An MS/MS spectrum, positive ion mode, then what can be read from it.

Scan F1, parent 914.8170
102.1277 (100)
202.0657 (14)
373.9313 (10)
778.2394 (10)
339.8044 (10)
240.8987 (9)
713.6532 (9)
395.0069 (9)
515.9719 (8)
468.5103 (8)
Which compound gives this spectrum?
Composition C58H108NO6+; not identified further. Likely class: Glycerolipids. It comes off at 673 s. CE 23.

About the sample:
Source: Homo sapiens
Instrument: Thermo Orbitrap Exploris 240
Sample: time: 72 hours post infection; treatment: HCMV infection (TB40/E-GFP); material: cultured fibroblast cells; strain: HFF-hTERT fibroblasts; chromatography: Reversed phase; Phenomenex Kinetex C18 (100 x 2.1mm,2.6um)
Data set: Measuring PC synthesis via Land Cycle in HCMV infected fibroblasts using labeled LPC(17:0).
